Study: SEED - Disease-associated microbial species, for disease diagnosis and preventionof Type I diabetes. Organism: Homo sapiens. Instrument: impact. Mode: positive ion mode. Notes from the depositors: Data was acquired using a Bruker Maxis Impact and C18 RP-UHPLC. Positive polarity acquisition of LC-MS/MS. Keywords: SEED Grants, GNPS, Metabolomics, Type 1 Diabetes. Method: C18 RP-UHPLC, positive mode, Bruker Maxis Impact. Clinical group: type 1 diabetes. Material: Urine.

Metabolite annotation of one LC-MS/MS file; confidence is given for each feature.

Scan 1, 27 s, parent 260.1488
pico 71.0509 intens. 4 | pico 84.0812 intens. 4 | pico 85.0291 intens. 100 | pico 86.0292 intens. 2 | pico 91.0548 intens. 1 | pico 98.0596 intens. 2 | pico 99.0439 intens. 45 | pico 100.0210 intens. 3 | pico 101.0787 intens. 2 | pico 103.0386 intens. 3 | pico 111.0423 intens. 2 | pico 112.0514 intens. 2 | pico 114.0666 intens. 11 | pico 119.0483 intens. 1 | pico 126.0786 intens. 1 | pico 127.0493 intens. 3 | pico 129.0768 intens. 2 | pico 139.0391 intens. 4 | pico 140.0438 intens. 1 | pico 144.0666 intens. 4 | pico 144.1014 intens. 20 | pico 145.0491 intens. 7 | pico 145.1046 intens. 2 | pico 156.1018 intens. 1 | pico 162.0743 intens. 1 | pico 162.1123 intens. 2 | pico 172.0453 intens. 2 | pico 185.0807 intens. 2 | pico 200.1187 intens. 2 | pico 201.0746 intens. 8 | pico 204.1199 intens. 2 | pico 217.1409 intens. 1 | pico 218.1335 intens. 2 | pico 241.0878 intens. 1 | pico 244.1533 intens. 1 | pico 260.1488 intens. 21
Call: acylcarnitine; CAR 5:1;O; C12H21NO5; [M+H]+.
Assigned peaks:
  84.0812 = C5H10N+
  85.0291 = C4H5O2+
  99.0439 = C5H7O2+
  139.0391 = C7H7O3+
  144.1014 = C7H14NO2+
  145.0491 = C6H9O4+
  201.0746 = C9H13O5+
  260.1488 = C12H22NO5+ (precursor)

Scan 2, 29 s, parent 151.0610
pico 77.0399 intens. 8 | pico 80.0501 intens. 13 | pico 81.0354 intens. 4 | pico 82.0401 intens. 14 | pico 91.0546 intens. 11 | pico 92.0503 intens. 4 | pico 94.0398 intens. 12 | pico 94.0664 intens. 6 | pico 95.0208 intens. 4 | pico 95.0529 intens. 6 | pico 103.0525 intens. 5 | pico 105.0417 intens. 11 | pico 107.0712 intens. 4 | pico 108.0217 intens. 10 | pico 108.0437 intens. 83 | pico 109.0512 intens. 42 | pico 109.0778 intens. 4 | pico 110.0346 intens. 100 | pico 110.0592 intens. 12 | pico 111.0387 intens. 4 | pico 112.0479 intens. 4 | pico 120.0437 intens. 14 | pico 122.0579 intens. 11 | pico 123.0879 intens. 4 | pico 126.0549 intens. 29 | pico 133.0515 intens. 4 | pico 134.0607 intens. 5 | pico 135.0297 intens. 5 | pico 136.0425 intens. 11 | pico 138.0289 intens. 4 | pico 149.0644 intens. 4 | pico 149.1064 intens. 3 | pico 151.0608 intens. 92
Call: Ion formula C6H7N4O+; adduct and structure open. Confidence 1.00.
Assigned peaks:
  80.0501 = C5H6N+
  82.0401 = C3H4N3+
  94.0398 = C4H4N3+
  109.0512 = C4H5N4+
  110.0346 = C4H4N3O+
  110.0592 = C4H6N4+•
  122.0579 = C5H6N4+•
  135.0297 = C5H3N4O+
  151.0608 = C6H7N4O+ (precursor)

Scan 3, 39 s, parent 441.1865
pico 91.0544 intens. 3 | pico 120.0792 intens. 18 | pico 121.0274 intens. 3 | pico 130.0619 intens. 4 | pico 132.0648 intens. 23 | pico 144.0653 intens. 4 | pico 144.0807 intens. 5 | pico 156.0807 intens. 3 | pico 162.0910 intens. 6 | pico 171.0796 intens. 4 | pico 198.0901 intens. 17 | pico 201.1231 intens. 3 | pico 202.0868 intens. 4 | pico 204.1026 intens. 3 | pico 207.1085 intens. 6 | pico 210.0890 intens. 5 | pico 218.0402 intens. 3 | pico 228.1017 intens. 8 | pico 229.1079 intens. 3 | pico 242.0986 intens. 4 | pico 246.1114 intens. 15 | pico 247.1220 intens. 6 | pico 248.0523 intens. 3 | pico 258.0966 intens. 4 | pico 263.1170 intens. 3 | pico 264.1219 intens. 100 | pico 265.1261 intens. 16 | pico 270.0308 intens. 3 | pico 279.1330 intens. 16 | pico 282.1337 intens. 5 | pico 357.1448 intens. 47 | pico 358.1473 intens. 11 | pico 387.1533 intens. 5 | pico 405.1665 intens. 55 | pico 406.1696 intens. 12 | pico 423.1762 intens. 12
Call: Likely formula C20H28N2O9 ([M+H]+, ion C20H29N2O9+). Likely class: Carboxylic acids and derivatives. Confidence 0.96.
Chance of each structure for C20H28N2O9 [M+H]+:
  0.19 O=C(CNC(Cc1ccccc1)C(=O)N1CC(O)CC1C(=O)O)C(O)C(O)C(O)CO (in silico)
  0.81 not listed
Assigned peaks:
  132.0648 = C5H10NO3+
  144.0807 = C10H10N+
  162.0910 = C10H12NO+
  171.0796 = C12H11O+
  198.0901 = C13H12NO+
  228.1017 = C14H14NO2+
  246.1114 = C14H16NO3+
  247.1220 = C17H15N2+
  264.1219 = C14H18NO4+
  279.1330 = C14H19N2O4+
  282.1337 = C14H20NO5+
  357.1448 = C19H21N2O5+
  387.1533 = C20H23N2O6+
  405.1665 = C20H25N2O7+
  423.1762 = C20H27N2O8+

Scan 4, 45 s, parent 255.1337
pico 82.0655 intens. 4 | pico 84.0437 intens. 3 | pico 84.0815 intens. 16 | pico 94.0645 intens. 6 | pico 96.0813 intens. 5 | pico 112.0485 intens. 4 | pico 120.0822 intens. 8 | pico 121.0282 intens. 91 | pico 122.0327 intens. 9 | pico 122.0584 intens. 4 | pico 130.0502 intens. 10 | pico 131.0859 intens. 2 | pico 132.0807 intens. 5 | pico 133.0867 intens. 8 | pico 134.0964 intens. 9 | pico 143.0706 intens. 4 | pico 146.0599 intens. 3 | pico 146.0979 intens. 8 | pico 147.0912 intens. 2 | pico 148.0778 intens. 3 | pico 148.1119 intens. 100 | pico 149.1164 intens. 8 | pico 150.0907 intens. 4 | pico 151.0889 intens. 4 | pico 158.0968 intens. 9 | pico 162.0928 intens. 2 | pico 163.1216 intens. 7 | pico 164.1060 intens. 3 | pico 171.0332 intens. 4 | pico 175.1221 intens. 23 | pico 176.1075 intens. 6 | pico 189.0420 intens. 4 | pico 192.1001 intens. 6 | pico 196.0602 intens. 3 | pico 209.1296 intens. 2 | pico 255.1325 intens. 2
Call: Best ion formula, uncertain: C12H19N2O4+. Confidence 0.78.
Assigned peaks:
  82.0655 = C5H8N+
  84.0815 = C5H10N+
  94.0645 = C6H8N+
  96.0813 = C6H10N+
  121.0282 = C7H5O2+
  130.0502 = C5H8NO3+
  132.0807 = C9H10N+
  134.0964 = C9H12N+
  148.1119 = C10H14N+
  150.0907 = C9H12NO+
  158.0968 = C11H12N+
  163.1216 = C10H15N2+
  175.1221 = C11H15N2+
  192.1001 = C11H14NO2+
  255.1325 = C12H19N2O4+ (precursor)

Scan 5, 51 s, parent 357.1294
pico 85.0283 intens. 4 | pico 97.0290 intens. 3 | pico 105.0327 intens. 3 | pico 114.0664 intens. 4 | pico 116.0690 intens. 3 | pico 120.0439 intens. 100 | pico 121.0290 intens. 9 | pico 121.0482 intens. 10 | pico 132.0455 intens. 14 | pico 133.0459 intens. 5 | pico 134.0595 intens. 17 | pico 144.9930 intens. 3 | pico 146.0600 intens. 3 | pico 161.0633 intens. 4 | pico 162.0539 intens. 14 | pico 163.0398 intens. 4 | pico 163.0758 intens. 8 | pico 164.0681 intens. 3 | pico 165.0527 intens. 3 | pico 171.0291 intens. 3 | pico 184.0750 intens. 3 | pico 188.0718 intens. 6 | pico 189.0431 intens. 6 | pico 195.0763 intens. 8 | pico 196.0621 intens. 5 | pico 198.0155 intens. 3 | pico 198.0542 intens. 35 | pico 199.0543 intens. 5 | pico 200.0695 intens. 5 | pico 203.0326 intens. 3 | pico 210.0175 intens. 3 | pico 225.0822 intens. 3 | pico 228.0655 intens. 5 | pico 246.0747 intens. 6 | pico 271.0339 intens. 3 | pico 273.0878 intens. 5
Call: Likely formula C15H20N2O8 ([M+H]+, ion C15H21N2O8+). Likely class: Carboxylic acids and derivatives. Confidence 0.95.
Assigned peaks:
  85.0283 = C4H5O2+
  120.0439 = C7H6NO+
  121.0290 = C7H5O2+
  134.0595 = C8H8NO+
  162.0539 = C9H8NO2+
  163.0758 = C10H11O2+
  195.0763 = C9H11N2O3+
  198.0542 = C12H8NO2+
  199.0543 = C4H11N2O7+
  200.0695 = C12H10NO2+
  228.0655 = C13H10NO3+
  246.0747 = C13H12NO4+

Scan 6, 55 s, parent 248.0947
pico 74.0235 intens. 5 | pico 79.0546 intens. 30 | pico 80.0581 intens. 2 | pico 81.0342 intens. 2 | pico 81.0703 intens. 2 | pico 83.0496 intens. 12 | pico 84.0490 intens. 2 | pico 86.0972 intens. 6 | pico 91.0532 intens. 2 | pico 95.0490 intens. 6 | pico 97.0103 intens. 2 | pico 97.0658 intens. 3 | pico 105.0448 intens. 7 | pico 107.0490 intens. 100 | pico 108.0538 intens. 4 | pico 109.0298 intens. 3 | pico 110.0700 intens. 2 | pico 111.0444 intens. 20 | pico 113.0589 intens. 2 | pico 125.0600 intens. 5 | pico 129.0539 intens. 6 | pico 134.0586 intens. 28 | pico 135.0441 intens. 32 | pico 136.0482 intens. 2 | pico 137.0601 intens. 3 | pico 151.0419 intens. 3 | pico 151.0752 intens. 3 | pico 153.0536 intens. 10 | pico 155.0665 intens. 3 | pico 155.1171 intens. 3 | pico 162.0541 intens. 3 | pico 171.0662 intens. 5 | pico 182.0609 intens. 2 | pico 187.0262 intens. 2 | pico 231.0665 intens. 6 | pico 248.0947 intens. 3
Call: Best ion formula, uncertain: C10H18NO4S+. Confidence 0.77.
Assigned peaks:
  79.0546 = C6H7+
  83.0496 = C5H7O+
  95.0490 = C6H7O+
  107.0490 = C7H7O+
  111.0444 = C6H7O2+
  125.0600 = C7H9O2+
  129.0539 = C6H9O3+
  135.0441 = C8H7O2+
  153.0536 = C8H9O3+
  231.0665 = C10H15O4S+
  248.0947 = C10H18NO4S+ (precursor)

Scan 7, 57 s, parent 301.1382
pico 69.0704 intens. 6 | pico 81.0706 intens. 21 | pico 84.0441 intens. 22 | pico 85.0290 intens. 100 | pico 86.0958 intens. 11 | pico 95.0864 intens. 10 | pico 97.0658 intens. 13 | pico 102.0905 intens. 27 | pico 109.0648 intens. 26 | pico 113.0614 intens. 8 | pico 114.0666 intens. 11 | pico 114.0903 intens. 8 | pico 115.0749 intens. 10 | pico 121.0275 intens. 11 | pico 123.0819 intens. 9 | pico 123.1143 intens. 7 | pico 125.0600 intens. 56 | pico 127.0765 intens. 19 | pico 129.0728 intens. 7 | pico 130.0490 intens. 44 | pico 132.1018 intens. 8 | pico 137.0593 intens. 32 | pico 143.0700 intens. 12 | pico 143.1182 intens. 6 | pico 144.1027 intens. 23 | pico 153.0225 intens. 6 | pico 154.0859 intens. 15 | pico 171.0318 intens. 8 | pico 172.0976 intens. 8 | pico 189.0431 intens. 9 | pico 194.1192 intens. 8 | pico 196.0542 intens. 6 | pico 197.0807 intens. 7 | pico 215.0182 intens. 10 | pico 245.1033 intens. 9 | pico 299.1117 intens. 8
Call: Likely formula C13H20N2O6 ([M+H]+, ion C13H21N2O6+). Likely class: Carboxylic acids and derivatives. Confidence 0.92.
Assigned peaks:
  69.0704 = C5H9+
  81.0706 = C6H9+
  84.0441 = C4H6NO+
  85.0290 = C4H5O2+
  86.0958 = C5H12N+
  102.0905 = C5H12NO+
  109.0648 = C7H9O+
  114.0903 = C6H12NO+
  115.0749 = C6H11O2+
  121.0275 = C7H5O2+
  125.0600 = C7H9O2+
  130.0490 = C5H8NO3+
  132.1018 = C6H14NO2+
  137.0593 = C8H9O2+
  143.0700 = C7H11O3+
  143.1182 = C7H15N2O+
  154.0859 = C8H12NO2+
  197.0807 = C10H13O4+

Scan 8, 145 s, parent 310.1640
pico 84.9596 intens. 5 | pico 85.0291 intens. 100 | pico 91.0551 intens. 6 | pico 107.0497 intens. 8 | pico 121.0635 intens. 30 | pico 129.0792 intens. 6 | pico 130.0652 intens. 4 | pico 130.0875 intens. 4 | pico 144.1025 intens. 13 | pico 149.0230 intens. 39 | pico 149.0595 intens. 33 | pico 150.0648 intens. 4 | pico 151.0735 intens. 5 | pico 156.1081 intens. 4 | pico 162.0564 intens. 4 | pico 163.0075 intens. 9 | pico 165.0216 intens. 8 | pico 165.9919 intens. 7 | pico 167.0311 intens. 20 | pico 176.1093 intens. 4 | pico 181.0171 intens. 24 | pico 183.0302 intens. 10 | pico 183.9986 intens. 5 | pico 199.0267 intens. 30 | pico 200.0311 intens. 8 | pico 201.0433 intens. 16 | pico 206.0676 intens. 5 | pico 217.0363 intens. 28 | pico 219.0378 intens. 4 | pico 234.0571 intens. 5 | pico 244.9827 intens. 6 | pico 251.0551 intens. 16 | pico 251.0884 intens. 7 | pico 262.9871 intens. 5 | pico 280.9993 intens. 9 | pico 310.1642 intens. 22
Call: Ion formula C16H24NO5+; adduct and structure open. Confidence 0.99.
Assigned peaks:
  85.0291 = C4H5O2+
  107.0497 = C7H7O+
  121.0635 = C8H9O+
  149.0230 = C8H5O3+
  149.0595 = C9H9O2+
  310.1642 = C16H24NO5+ (precursor)

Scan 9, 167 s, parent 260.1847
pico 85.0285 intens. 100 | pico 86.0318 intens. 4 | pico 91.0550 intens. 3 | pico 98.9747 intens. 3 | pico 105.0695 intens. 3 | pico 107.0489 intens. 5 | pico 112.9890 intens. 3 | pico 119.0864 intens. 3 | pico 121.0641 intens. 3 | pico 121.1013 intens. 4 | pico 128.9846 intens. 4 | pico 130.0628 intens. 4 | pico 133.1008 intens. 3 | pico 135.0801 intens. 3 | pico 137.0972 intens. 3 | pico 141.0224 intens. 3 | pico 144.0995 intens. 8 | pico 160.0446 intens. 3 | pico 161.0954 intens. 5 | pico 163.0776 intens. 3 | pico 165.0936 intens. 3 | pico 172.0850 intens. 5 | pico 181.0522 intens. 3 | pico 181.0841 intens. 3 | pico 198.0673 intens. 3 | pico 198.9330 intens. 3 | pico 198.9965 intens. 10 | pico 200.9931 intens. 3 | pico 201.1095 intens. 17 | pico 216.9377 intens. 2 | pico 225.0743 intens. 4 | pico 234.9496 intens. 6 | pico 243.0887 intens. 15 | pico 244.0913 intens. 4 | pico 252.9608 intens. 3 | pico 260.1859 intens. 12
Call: Ion formula C13H26NO4+; adduct and structure open. Likely class: Fatty Acyls. Confidence 0.98.
Assigned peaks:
  85.0285 = C4H5O2+
  107.0489 = C7H7O+
  161.0954 = C11H13O+
  260.1859 = C13H26NO4+ (precursor)

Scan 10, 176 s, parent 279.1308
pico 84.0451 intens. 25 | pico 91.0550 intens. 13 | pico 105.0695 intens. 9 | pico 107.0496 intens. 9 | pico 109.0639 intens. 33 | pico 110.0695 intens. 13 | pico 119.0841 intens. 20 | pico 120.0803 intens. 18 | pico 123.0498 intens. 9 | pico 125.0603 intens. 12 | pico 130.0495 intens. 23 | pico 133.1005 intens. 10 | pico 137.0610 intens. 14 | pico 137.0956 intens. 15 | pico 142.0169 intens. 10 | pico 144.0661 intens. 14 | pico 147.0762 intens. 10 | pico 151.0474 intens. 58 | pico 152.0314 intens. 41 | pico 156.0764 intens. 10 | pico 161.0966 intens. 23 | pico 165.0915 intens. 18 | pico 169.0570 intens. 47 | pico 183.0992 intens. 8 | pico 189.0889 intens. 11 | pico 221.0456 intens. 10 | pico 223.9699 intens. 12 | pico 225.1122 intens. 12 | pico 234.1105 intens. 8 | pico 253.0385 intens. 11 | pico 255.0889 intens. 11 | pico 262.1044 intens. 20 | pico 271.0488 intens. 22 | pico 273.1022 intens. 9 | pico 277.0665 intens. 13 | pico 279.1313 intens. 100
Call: Likely formula C12H20N2O4 ([M+Na]+, ion C12H20N2NaO4+). Likely class: Carboxylic acids and derivatives. Confidence 0.96.
Chance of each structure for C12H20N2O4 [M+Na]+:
  0.11 C=CCCCCC(=O)NC(CCC(N)=O)C(=O)O (in silico)
  0.10 N(2)-[(2E)-3-methylhex-2-enoyl]-glutamine, CCCC(C)=CC(=O)NC(CCC(N)=O)C(=O)O
  0.79 not listed
Assigned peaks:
  84.0451 = C4H6NO+
  105.0695 = C8H9+
  107.0496 = C7H7O+
  109.0639 = C7H9O+
  119.0841 = C9H11+
  120.0803 = C8H10N+
  130.0495 = C5H8NO3+
  133.1005 = C10H13+
  137.0956 = C9H13O+
  144.0661 = C7H9N2Na+•
  147.0762 = C5H11N2O3+
  151.0474 = C5H8N2NaO2+
  152.0314 = C5H7NNaO3+
  169.0570 = C5H10N2NaO3+
  183.0992 = C8H16NaO3+
  189.0889 = C10H14NaO2+
  225.1122 = C12H17O4+
  234.1105 = C11H17NNaO3+
  262.1044 = C12H17NNaO4+
  279.1313 = C12H20N2NaO4+ (precursor)

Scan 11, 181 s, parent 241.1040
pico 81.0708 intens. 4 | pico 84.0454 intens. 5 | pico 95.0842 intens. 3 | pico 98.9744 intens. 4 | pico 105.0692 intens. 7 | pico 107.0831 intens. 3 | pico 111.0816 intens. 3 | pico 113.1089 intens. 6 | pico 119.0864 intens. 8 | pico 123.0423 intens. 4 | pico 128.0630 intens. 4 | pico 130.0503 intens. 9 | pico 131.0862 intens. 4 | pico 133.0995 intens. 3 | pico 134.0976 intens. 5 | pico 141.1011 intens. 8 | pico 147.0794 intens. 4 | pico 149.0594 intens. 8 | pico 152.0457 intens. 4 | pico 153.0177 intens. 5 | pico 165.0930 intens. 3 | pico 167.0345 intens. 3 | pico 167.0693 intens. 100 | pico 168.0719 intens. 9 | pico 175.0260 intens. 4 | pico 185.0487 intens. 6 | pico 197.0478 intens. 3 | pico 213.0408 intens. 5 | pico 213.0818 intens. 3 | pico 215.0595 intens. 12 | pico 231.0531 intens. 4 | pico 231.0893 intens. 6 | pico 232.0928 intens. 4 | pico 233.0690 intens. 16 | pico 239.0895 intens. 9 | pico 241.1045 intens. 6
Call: Likely formula C10H18O5 ([M+Na]+, ion C10H18NaO5+). Another ion of the same compound would help confirm this. Confidence 0.92.
Assigned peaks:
  105.0692 = C8H9+
  147.0794 = C10H11O+
  149.0594 = C9H9O2+
  167.0693 = C9H11O3+
  241.1045 = C10H18NaO5+ (precursor)

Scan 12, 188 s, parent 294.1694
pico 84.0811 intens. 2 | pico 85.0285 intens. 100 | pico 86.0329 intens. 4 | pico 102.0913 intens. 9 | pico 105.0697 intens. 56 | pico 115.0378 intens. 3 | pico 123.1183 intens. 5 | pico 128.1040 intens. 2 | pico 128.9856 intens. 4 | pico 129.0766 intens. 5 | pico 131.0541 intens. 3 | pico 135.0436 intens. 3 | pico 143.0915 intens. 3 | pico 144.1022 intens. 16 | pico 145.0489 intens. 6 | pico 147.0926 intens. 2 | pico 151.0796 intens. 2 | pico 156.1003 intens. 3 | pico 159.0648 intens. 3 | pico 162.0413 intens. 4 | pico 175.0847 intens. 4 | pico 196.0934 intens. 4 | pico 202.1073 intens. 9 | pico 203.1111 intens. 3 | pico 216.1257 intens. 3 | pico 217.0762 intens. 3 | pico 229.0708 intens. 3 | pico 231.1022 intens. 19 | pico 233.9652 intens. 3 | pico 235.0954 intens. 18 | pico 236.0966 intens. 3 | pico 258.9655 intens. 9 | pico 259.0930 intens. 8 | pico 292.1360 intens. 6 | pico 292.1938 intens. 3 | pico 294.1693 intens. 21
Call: Ion formula C16H24NO4+; adduct and structure open. Confidence 1.00.
Assigned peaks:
  85.0285 = C4H5O2+
  102.0913 = C5H12NO+
  105.0697 = C8H9+
  144.1022 = C7H14NO2+
  145.0489 = C6H9O4+
  202.1073 = C9H16NO4+
  231.1022 = C14H15O3+
  235.0954 = C13H15O4+
  294.1693 = C16H24NO4+ (precursor)

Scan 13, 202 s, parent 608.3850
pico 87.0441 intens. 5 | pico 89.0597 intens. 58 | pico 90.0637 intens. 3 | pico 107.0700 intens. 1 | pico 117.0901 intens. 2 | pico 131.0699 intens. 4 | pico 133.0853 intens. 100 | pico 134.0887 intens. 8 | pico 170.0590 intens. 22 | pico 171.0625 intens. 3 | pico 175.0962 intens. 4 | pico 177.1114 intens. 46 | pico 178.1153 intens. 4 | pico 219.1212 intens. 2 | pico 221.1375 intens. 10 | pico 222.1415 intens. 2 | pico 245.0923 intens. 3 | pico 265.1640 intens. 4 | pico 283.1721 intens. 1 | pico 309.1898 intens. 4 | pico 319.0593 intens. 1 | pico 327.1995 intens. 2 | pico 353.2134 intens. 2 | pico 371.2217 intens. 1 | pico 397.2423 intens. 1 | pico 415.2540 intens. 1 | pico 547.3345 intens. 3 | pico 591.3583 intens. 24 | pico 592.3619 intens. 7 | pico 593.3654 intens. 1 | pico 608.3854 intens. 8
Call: Ion formula C26H58NO14+; adduct and structure open. Likely class: Organooxygen compounds. Confidence 1.00.
Assigned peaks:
  87.0441 = C4H7O2+
  89.0597 = C4H9O2+
  131.0699 = C6H11O3+
  133.0853 = C6H13O3+
  170.0590 = C11H8NO+
  175.0962 = C8H15O4+
  177.1114 = C8H17O4+
  221.1375 = C10H21O5+
  591.3583 = C26H55O14+
  608.3854 = C26H58NO14+ (precursor)

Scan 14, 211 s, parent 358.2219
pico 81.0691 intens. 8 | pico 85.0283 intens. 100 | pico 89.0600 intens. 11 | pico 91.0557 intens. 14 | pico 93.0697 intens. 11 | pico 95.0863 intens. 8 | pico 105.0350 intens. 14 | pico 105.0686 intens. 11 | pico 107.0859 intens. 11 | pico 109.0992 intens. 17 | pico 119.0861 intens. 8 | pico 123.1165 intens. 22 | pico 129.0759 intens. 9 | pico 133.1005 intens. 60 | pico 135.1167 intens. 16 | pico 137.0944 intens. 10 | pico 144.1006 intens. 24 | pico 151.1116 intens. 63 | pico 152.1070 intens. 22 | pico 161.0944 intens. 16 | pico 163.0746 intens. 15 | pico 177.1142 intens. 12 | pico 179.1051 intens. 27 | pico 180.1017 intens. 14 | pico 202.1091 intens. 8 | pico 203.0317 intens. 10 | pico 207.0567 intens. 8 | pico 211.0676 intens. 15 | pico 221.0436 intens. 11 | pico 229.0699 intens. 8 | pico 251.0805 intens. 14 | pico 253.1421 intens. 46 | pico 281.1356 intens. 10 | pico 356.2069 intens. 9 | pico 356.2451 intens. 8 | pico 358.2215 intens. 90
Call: Level 3: CAR 11:2;O2 | C18H31NO6 | [M+H]+.
Assigned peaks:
  81.0691 = C6H9+
  85.0283 = C4H5O2+
  89.0600 = C4H9O2+
  93.0697 = C7H9+
  105.0686 = C8H9+
  107.0859 = C8H11+
  123.1165 = C9H15+
  133.1005 = C10H13+
  135.1167 = C10H15+
  144.1006 = C7H14NO2+
  151.1116 = C10H15O+
  152.1070 = C9H14NO+
  163.0746 = C10H11O2+
  177.1142 = C11H15NO+•
  179.1051 = C11H15O2+
  180.1017 = C10H14NO2+
  229.0699 = C10H13O6+
  253.1421 = C14H21O4+
  281.1356 = C15H21O5+
  358.2215 = C18H32NO6+ (precursor)

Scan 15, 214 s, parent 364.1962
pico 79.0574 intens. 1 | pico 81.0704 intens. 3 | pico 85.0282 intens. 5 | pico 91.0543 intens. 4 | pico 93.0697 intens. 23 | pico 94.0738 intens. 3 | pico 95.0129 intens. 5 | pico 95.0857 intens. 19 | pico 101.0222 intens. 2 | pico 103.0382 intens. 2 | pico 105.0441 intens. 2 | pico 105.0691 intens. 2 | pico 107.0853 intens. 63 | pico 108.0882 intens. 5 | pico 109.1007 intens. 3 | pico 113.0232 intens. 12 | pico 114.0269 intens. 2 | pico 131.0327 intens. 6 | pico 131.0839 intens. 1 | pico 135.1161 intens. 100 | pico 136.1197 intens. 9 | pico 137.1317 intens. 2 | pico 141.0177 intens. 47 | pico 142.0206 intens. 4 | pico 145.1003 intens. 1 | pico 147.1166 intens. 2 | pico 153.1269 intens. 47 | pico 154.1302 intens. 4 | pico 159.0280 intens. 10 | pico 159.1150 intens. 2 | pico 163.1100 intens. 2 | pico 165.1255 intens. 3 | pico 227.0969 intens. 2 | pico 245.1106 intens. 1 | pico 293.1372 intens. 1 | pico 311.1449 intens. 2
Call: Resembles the [M+NH4]+ spectrum of 2-(hydroxymethyl)-6-[4-(hydroxymethyl)-1-propan-2-ylcyclohex-3-en-1-yl]oxyoxane-3,4,5-triol (CC(C)C1(OC2OC(CO)C(O)C(O)C2O)CC=C(CO)CC1, m/z 350.2173); the precursor differs by +O -H2. Ion C16H30NO8+, neutral C16H26O8. Treat the relationship as a lead only.
Assigned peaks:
  81.0704 = C6H9+
  85.0282 = C4H5O2+
  91.0543 = C7H7+
  93.0697 = C7H9+
  95.0129 = C5H3O2+
  95.0857 = C7H11+
  101.0222 = C4H5O3+
  105.0691 = C8H9+
  107.0853 = C8H11+
  109.1007 = C8H13+
  135.1161 = C10H15+
  141.0177 = C6H5O4+
  153.1269 = C10H17O+
  159.0280 = C6H7O5+

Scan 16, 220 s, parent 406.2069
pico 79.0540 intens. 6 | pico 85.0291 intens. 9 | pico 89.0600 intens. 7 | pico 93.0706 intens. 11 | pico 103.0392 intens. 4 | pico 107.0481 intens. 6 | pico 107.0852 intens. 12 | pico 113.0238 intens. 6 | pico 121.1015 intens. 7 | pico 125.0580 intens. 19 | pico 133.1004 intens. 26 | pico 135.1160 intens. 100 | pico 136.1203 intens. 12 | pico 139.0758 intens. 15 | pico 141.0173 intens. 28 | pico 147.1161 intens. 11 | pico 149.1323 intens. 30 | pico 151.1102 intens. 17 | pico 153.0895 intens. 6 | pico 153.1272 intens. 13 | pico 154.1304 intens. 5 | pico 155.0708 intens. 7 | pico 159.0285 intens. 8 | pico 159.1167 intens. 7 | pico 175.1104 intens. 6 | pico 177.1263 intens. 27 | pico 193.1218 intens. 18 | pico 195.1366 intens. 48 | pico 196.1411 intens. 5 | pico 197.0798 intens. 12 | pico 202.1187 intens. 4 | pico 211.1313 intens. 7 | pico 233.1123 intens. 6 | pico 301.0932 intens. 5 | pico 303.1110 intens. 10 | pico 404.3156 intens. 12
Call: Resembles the [M+NH4]+ spectrum of 2-[2-[(Z)-pent-2-enyl]-3-[3,4,5-trihydroxy-6-(hydroxymethyl)oxan-2-yl]oxycyclopentyl]acetic acid (CCC=CCC1C(CC(=O)O)CCC1OC1OC(CO)C(O)C(O)C1O, m/z 392.2279); the precursor differs by +O -H2. Formula C18H28O9, [M+NH4]+. The formula is firmer than the structure.
Assigned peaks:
  79.0540 = C6H7+
  85.0291 = C4H5O2+
  93.0706 = C7H9+
  107.0481 = C7H7O+
  107.0852 = C8H11+
  113.0238 = C5H5O3+
  121.1015 = C9H13+
  133.1004 = C10H13+
  135.1160 = C10H15+
  139.0758 = C8H11O2+
  141.0173 = C6H5O4+
  147.1161 = C11H15+
  149.1323 = C11H17+
  153.0895 = C9H13O2+
  153.1272 = C10H17O+
  159.0285 = C6H7O5+
  159.1167 = C12H15+
  177.1263 = C12H17O+
  195.1366 = C12H19O2+

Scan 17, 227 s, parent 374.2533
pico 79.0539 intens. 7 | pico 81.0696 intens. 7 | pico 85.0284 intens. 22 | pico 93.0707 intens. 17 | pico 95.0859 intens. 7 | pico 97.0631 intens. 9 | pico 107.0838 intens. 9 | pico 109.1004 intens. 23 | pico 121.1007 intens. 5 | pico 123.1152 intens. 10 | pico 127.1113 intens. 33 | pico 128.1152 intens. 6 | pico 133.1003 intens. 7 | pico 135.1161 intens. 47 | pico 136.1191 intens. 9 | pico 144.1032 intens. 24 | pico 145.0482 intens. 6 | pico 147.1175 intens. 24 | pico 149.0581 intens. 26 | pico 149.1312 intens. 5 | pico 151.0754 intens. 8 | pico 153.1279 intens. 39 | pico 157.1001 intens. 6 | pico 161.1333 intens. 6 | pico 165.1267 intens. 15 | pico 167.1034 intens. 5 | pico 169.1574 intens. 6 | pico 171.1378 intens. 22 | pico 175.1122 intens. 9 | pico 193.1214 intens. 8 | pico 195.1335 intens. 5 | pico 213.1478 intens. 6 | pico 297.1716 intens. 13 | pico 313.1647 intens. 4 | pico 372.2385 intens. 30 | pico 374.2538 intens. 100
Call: Ion formula C19H36NO6+; adduct and structure open. Confidence 0.98.
Assigned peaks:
  79.0539 = C6H7+
  81.0696 = C6H9+
  85.0284 = C4H5O2+
  95.0859 = C7H11+
  109.1004 = C8H13+
  121.1007 = C9H13+
  127.1113 = C8H15O+
  133.1003 = C10H13+
  135.1161 = C10H15+
  145.0482 = C6H9O4+
  149.0581 = C9H9O2+
  149.1312 = C11H17+
  151.0754 = C9H11O2+
  157.1001 = C12H13+
  165.1267 = C11H17O+
  169.1574 = C11H21O+
  171.1378 = C10H19O2+
  175.1122 = C12H15O+
  193.1214 = C12H17O2+
  213.1478 = C12H21O3+
  374.2538 = C19H36NO6+ (precursor)

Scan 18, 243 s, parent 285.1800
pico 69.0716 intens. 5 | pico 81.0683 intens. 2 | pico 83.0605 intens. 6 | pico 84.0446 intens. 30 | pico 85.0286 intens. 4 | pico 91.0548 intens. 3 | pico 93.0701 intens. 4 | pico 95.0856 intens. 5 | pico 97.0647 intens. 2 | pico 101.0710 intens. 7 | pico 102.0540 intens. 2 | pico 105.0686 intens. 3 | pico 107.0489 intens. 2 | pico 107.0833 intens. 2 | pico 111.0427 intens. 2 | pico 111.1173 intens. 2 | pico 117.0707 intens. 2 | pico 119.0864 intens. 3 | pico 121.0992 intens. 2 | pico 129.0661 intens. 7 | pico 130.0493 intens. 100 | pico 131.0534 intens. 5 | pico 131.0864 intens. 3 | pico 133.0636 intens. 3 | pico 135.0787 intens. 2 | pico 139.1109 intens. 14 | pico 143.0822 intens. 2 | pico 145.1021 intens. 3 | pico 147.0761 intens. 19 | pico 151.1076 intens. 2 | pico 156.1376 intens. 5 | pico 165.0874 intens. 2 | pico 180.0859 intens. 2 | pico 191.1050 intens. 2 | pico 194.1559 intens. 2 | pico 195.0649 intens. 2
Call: Ion formula C14H25N2O4+; adduct and structure open. Likely class: Carboxylic acids and derivatives. Confidence 1.00.
Assigned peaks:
  83.0605 = C4H7N2+
  84.0446 = C4H6NO+
  85.0286 = C4H5O2+
  95.0856 = C7H11+
  101.0710 = C4H9N2O+
  129.0661 = C5H9N2O2+
  130.0493 = C5H8NO3+
  139.1109 = C9H15O+
  147.0761 = C5H11N2O3+
  156.1376 = C9H18NO+
